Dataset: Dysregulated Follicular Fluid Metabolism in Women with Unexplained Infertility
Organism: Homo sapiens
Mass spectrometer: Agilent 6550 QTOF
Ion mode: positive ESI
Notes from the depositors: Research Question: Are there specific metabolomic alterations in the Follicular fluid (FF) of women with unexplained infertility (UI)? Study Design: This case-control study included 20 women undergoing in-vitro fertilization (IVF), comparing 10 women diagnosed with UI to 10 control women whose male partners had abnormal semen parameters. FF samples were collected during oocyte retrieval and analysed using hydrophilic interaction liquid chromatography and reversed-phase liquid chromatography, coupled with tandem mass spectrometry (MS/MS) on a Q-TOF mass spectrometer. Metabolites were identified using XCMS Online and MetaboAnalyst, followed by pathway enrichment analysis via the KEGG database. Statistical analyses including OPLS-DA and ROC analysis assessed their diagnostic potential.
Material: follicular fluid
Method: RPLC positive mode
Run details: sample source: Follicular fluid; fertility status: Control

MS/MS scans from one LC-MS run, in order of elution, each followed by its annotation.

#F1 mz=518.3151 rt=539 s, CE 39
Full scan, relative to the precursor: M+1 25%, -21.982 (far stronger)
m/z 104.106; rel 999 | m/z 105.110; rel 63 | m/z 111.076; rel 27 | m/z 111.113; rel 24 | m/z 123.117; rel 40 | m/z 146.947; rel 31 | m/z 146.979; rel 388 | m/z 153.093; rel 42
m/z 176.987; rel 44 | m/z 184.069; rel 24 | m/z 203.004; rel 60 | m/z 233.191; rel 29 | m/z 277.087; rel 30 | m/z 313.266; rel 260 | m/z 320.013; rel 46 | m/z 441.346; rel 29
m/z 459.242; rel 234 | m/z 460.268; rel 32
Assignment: [M+Na]+ of LPC 16:0, C24H50NO7P. (p = 0.93).
Annotated peaks: m/z 104.106 C5H14NO+; m/z 459.242 C21H41NaO7P+ (loss of C3H9N)

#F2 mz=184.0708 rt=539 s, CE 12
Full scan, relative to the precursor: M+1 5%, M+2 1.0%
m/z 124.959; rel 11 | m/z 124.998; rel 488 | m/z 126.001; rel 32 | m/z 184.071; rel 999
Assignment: Composition C5H15NO4P+; not identified further. Possibly formed in the source. (p = 1.00).
Annotated peaks: m/z 124.998 C2H6O4P+ (loss of C3H9N); m/z 184.071 C5H15NO4P+ precursor

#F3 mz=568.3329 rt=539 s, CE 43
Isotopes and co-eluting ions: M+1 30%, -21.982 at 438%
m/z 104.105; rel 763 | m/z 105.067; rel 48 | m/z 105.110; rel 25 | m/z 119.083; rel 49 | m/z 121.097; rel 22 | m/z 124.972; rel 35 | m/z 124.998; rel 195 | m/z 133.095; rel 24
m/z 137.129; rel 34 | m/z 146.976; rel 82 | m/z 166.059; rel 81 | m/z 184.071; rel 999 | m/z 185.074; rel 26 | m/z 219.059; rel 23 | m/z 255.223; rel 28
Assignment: Composition C28H52NNaO7P+; not identified further. Another ion of the same compound would help confirm this. (p = 0.98)

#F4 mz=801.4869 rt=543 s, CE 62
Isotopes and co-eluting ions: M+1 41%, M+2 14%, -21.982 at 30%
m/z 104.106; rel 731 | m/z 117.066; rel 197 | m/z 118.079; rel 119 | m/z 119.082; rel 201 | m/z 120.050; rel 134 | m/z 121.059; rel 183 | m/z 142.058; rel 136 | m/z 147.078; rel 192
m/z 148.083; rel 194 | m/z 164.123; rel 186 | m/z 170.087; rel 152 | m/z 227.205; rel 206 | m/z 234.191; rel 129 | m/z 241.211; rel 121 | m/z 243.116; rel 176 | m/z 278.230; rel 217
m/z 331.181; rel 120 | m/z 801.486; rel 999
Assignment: Not annotated.

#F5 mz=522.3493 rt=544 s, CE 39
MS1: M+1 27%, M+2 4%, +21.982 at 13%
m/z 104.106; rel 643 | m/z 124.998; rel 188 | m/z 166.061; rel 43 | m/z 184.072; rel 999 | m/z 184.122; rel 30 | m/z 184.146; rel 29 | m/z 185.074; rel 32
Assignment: [M+H]+ of LPC 18:1, C26H52NO7P (rule-based lipid annotation). Double-bond position and branching are not determined.
Annotated peaks: m/z 104.106 C5H14NO+; m/z 124.998 C2H6O4P+; m/z 166.061 C5H13NO3P+; m/z 184.072 C5H15NO4P+

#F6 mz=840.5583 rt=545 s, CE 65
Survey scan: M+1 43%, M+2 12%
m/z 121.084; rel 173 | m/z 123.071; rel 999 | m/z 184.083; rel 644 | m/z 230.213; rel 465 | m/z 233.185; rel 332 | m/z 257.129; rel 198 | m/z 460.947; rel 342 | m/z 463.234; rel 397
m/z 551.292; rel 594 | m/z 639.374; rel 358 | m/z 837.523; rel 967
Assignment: No annotation.

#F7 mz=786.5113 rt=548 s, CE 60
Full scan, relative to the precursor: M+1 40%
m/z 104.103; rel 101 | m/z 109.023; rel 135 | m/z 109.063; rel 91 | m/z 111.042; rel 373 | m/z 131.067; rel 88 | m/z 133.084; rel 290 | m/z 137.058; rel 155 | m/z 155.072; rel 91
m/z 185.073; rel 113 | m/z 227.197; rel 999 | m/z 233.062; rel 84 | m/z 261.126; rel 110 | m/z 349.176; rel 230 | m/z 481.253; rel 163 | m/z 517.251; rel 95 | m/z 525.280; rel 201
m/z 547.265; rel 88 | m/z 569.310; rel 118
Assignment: Unassigned.

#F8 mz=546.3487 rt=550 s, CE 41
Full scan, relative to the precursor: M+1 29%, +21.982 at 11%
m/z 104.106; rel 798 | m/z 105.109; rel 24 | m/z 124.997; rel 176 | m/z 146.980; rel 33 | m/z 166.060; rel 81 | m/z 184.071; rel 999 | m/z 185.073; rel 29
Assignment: Likely formula C28H52NO7P ([M+H]+, ion C28H53NO7P+). (p = 0.97).
Annotated peaks: m/z 104.106 C5H14NO+; m/z 184.071 C5H15NO4P+

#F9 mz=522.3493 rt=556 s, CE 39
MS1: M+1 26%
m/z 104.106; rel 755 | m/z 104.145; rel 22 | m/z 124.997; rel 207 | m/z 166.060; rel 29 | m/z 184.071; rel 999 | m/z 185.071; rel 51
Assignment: Fragments are those of a lysophosphatidylcholine. Mass fits LPC 18:1, C26H52NO7P, as [M+H]+.
Annotated peaks: m/z 104.106 C5H14NO+; m/z 184.071 C5H15NO4P+

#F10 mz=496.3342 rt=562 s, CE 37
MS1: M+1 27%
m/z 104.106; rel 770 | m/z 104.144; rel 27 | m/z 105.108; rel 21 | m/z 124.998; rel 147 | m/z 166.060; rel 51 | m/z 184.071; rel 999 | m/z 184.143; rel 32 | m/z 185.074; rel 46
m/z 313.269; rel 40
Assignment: LPC 16:0, C24H50NO7P, [M+H]+; lysophosphatidylcholine by its class-specific fragments. Branching and the place of the chain on the backbone are not determined.
Annotated peaks: m/z 104.106 C5H14NO+; m/z 124.998 C2H6O4P+; m/z 166.060 C5H13NO3P+; m/z 184.071 C5H15NO4P+

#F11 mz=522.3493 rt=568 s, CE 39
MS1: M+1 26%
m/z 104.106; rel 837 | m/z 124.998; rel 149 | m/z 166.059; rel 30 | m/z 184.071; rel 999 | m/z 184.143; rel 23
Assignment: lysophosphatidylcholine; LPC 18:1; C26H52NO7P; [M+H]+. Double-bond position and branching are not determined.
Annotated peaks: m/z 104.106 C5H14NO+; m/z 184.071 C5H15NO4P+

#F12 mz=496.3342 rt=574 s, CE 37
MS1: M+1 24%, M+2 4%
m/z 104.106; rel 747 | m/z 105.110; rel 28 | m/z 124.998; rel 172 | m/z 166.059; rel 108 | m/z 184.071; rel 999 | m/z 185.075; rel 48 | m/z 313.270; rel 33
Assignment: Fragments are those of a lysophosphatidylcholine. Mass fits LPC 16:0, C24H50NO7P, as [M+H]+. Branching and the place of the chain on the backbone are not determined.
Annotated peaks: m/z 104.106 C5H14NO+; m/z 124.998 C2H6O4P+; m/z 184.071 C5H15NO4P+
